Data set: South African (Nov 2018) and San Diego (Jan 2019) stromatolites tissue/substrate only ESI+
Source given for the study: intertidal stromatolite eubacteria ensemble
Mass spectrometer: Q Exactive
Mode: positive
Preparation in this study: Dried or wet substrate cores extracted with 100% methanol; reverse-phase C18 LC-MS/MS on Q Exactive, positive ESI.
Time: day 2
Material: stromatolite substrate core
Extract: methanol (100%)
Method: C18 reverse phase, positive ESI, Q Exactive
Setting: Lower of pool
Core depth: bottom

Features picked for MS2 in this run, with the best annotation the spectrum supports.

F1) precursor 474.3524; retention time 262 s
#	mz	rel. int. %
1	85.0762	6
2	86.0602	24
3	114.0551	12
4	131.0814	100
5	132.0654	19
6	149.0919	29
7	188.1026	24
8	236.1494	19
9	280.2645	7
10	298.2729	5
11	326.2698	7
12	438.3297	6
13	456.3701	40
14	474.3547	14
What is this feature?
Ion C24H48N3O6+, likely [M+H]+ of C24H47N3O6; structure open. Likely class: Carboxylic acids and derivatives. Estimated probability 0.95.
Annotated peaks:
- 85.0762 = C4H9N2+
- 86.0602 = C4H8NO+
- 114.0551 = C5H8NO2+
- 131.0814 = C5H11N2O2+
- 132.0654 = C5H10NO3+
- 149.0919 = C5H13N2O3+
- 188.1026 = C7H14N3O3+
- 236.1494 = C10H22NO5+
- 280.2645 = C18H34NO+
- 298.2729 = C18H36NO2+
- 326.2698 = C19H36NO3+
- 474.3547 = C24H48N3O6+ (precursor)

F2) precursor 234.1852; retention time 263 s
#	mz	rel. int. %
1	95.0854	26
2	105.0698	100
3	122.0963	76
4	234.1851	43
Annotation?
Ion C15H24NO+, likely [M+H]+ of C15H23NO; structure open. Likely class: Fatty Acyls. Estimated probability 0.99.
Annotated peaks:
- 95.0854 = C7H11+
- 105.0698 = C8H9+
- 122.0963 = C8H12N+
- 234.1851 = C15H24NO+ (precursor)

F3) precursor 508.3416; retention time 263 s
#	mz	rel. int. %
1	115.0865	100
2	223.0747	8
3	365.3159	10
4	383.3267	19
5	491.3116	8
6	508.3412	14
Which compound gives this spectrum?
Ion C24H50N3O6S+, likely [M+H]+ of C24H49N3O6S; structure open. Estimated probability 0.98.
Annotated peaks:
- 115.0865 = C5H11N2O+
- 365.3159 = C22H41N2O2+
- 383.3267 = C22H43N2O3+
- 508.3412 = C24H50N3O6S+ (precursor)

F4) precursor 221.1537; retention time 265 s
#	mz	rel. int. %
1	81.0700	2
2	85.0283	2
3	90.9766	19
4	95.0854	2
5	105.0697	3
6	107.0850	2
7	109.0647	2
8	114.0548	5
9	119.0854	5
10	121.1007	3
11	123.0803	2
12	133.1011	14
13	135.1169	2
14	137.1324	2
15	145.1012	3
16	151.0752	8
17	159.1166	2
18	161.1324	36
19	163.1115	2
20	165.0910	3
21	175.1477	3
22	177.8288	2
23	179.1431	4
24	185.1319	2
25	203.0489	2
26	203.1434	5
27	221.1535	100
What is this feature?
The ion is C14H21O2+. Estimated probability 1.00.
Annotated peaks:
- 81.0700 = C6H9+
- 85.0283 = C4H5O2+
- 95.0854 = C7H11+
- 105.0697 = C8H9+
- 107.0850 = C8H11+
- 109.0647 = C7H9O+
- 119.0854 = C9H11+
- 123.0803 = C8H11O+ loss of C6H10O
- 133.1011 = C10H13+ loss of C4H8O2
- 135.1169 = C10H15+ loss of C4H6O2
- 137.1324 = C10H17+ loss of C4H4O2
- 145.1012 = C11H13+ loss of C3H8O2
- 151.0752 = C9H11O2+ loss of C5H10
- 159.1166 = C12H15+ loss of C2H6O2
- 161.1324 = C12H17+ loss of C2H4O2
- 163.1115 = C11H15O+ loss of C3H6O
- 165.0910 = C10H13O2+ loss of C4H8
- 175.1477 = C13H19+ loss of CH2O2
- 179.1431 = C12H19O+ loss of C2H2O
- 185.1319 = C14H17+ loss of 2 H2O
- 203.1434 = C14H19O+ loss of H2O
- 221.1535 = C14H21O2+ (precursor)

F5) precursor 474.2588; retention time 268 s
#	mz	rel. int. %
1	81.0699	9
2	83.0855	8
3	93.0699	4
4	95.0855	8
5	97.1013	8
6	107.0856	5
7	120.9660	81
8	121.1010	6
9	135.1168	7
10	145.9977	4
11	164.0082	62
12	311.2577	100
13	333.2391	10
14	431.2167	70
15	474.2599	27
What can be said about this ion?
Ion C21H42NNaO7P+, likely [M+Na]+ of C21H42NO7P; structure open. Estimated probability 0.99.
Annotated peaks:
- 81.0699 = C6H9+
- 83.0855 = C6H11+
- 93.0699 = C7H9+
- 95.0855 = C7H11+
- 97.1013 = C7H13+
- 107.0856 = C8H11+
- 135.1168 = C10H15+
- 145.9977 = C2H6NNaO3P+
- 164.0082 = C2H8NNaO4P+
- 311.2577 = C19H35O3+
- 333.2391 = C19H34NaO3+
- 431.2167 = C19H37NaO7P+ loss of C2H5N
- 474.2599 = C21H42NNaO7P+ (precursor)

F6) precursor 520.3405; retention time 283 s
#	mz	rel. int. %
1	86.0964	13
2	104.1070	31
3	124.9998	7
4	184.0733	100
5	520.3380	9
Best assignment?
[M+H]+ of LPC 18:2, C26H50NO7P (rule-based lipid annotation).
Annotated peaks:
- 86.0964 = C5H12N+
- 104.1070 = C5H14NO+
- 124.9998 = C2H6O4P+
- 184.0733 = C5H15NO4P+
- 520.3380 = C26H51NO7P+ (precursor)

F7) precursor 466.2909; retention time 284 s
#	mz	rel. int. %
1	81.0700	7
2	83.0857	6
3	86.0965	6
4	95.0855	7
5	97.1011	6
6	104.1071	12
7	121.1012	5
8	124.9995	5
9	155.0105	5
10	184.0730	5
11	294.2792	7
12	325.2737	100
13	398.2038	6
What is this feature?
The ion is C22H45NO7P+. Estimated probability 1.00.
Annotated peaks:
- 81.0700 = C6H9+
- 83.0857 = C6H11+
- 86.0965 = C5H12N+
- 95.0855 = C7H11+
- 97.1011 = C7H13+
- 104.1071 = C5H14NO+
- 124.9995 = C2H6O4P+
- 155.0105 = C3H8O5P+
- 184.0730 = C5H15NO4P+
- 294.2792 = C19H36NO+
- 325.2737 = C20H37O3+

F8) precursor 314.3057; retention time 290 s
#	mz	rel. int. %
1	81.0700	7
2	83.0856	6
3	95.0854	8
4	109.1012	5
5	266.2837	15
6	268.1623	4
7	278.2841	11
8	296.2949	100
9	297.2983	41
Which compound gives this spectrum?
Ion C19H40NO2+, likely [M+H]+ of C19H39NO2; structure open. Estimated probability 0.95.
Annotated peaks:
- 81.0700 = C6H9+
- 83.0856 = C6H11+
- 95.0854 = C7H11+
- 109.1012 = C8H13+
- 266.2837 = C18H36N+ loss of CH4O2
- 278.2841 = C19H36N+ loss of 2 H2O
- 296.2949 = C19H38NO+ loss of H2O

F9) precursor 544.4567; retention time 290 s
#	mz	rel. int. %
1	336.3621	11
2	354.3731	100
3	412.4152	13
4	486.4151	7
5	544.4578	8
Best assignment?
Tentative composition C31H62NO6+. Estimated probability 0.81.
Annotated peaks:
- 336.3621 = C23H46N+
- 354.3731 = C23H48NO+
- 412.4152 = C26H54NO2+
- 486.4151 = C28H56NO5+ loss of C3H6O
- 544.4578 = C31H62NO6+ (precursor)

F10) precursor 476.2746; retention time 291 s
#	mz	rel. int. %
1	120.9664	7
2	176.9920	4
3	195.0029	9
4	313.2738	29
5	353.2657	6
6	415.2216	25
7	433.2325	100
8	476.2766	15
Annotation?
C21H44NO7P, seen as [M+Na]+: LPE 16:0. Branching and the place of the chain on the backbone are not determined.
Annotated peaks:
- 176.9920 = C3H7NaO5P+
- 195.0029 = C3H9NaO6P+
- 313.2738 = C19H37O3+
- 353.2657 = C19H38NaO4+
- 415.2216 = C19H37NaO6P+ loss of C2H7NO
- 433.2325 = C19H39NaO7P+ loss of C2H5N
- 476.2766 = C21H44NNaO7P+ (precursor)

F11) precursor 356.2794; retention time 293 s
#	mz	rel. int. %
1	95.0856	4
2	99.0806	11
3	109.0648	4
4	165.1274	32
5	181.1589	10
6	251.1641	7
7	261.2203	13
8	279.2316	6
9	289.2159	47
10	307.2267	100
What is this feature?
The ion is C20H38NO4+. Estimated probability 1.00.
Annotated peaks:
- 95.0856 = C7H11+
- 99.0806 = C6H11O+
- 109.0648 = C7H9O+
- 165.1274 = C11H17O+
- 181.1589 = C12H21O+
- 261.2203 = C18H29O+ loss of C2H9NO3
- 279.2316 = C18H31O2+ loss of C2H7NO2
- 289.2159 = C19H29O2+ loss of CH9NO2
- 307.2267 = C19H31O3+ loss of CH7NO

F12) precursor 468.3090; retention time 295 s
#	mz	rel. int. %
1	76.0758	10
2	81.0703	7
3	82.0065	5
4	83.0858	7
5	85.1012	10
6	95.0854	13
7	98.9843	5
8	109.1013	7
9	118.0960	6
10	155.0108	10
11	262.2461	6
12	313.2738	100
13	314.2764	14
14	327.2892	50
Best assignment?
Lipid: LPE 17:0 (C22H46NO7P, [M+H]+).
Annotated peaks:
- 76.0758 = C3H10NO+
- 81.0703 = C6H9+
- 83.0858 = C6H11+
- 85.1012 = C6H13+
- 95.0854 = C7H11+
- 98.9843 = H4O4P+
- 109.1013 = C8H13+
- 155.0108 = C3H8O5P+
- 313.2738 = C19H37O3+
- 327.2892 = C20H39O3+

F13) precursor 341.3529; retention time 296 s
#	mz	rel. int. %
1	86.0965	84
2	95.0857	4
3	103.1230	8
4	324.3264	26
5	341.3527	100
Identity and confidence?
Ion C21H45N2O+, likely [M+H]+ of C21H44N2O; structure open. Estimated probability 0.99.
Structure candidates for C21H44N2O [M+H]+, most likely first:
- N-(5-aminopentyl)hexadecanamide, CCCCCCCCCCCCCCCC(=O)NCCCCCN (in silico), p=11%
- none of these, p=89%
Annotated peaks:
- 86.0965 = C5H12N+
- 95.0857 = C7H11+
- 103.1230 = C5H15N2+
- 324.3264 = C21H42NO+ loss of NH3
- 341.3527 = C21H45N2O+ (precursor)

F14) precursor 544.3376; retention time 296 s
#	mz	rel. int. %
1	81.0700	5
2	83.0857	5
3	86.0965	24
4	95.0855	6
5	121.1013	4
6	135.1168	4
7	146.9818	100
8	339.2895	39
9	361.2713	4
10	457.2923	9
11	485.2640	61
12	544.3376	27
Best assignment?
Ion C26H52NNaO7P+, likely [M+Na]+ of C26H52NO7P; structure open. Estimated probability 0.96.
Annotated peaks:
- 81.0700 = C6H9+
- 83.0857 = C6H11+
- 86.0965 = C5H12N+
- 95.0855 = C7H11+
- 135.1168 = C10H15+
- 146.9818 = C2H5NaO4P+
- 339.2895 = C21H39O3+
- 361.2713 = C21H38NaO3+
- 485.2640 = C23H43NaO7P+ loss of C3H9N
- 544.3376 = C26H52NNaO7P+ (precursor)

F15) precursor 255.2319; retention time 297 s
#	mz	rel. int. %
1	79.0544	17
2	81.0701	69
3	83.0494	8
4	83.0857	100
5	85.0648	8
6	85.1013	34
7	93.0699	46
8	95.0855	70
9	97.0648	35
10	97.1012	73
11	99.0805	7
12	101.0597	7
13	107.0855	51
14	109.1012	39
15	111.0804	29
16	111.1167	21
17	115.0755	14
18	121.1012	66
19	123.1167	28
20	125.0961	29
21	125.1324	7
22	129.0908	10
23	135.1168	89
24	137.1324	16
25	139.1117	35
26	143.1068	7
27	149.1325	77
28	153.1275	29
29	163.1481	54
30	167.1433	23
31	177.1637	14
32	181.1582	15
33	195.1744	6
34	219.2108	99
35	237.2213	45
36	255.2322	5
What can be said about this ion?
The ion is C16H31O2+. Estimated probability 1.00.
Annotated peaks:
- 79.0544 = C6H7+
- 81.0701 = C6H9+
- 83.0494 = C5H7O+
- 83.0857 = C6H11+
- 85.0648 = C5H9O+
- 85.1013 = C6H13+
- 93.0699 = C7H9+
- 95.0855 = C7H11+
- 97.0648 = C6H9O+
- 97.1012 = C7H13+
- 99.0805 = C6H11O+
- 101.0597 = C5H9O2+
- 107.0855 = C8H11+
- 109.1012 = C8H13+
- 111.0804 = C7H11O+
- 111.1167 = C8H15+
- 115.0755 = C6H11O2+
- 123.1167 = C9H15+
- 125.0961 = C8H13O+
- 125.1324 = C9H17+
- 129.0908 = C7H13O2+
- 135.1168 = C10H15+
- 137.1324 = C10H17+
- 139.1117 = C9H15O+
- 143.1068 = C8H15O2+
- 153.1275 = C10H17O+
- 167.1433 = C11H19O+ loss of C5H12O
- 177.1637 = C13H21+ loss of C3H10O2
- 181.1582 = C12H21O+ loss of C4H10O
- 195.1744 = C13H23O+ loss of C3H8O
- 219.2108 = C16H27+ loss of 2 H2O
- 237.2213 = C16H29O+ loss of H2O
- 255.2322 = C16H31O2+ (precursor)

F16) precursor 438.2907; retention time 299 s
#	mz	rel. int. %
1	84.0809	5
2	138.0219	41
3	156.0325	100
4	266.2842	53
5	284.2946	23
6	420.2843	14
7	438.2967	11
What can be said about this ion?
No confident match or formula.

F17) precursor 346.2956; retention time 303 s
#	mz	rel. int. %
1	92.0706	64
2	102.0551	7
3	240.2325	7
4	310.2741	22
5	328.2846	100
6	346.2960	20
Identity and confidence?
Ion C19H40NO4+, likely [M+H]+ of C19H39NO4; structure open. Estimated probability 1.00.
Structure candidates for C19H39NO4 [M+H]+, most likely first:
- CCCCCCCCCCCCCCC(O)C(=O)NC(CO)CO (in silico), p=14%
- none of these, p=86%
Annotated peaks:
- 92.0706 = C3H10NO2+
- 102.0551 = C4H8NO2+
- 240.2325 = C15H30NO+
- 310.2741 = C19H36NO2+ loss of 2 H2O
- 328.2846 = C19H38NO3+ loss of H2O
- 346.2960 = C19H40NO4+ (precursor)

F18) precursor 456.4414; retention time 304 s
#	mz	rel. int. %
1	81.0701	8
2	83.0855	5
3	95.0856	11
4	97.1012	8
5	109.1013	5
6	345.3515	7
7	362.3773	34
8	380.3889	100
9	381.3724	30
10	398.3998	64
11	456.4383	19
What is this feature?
Tentative composition C28H58NO3+. Estimated probability 0.88.
Annotated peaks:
- 81.0701 = C6H9+
- 83.0855 = C6H11+
- 95.0856 = C7H11+
- 97.1012 = C7H13+
- 109.1013 = C8H13+
- 345.3515 = C25H45+
- 362.3773 = C25H48N+ loss of C3H10O3
- 380.3889 = C25H50NO+ loss of C3H8O2
- 381.3724 = C25H49O2+ loss of C3H9NO
- 398.3998 = C25H52NO2+ loss of C3H6O
- 456.4383 = C28H58NO3+ (precursor)
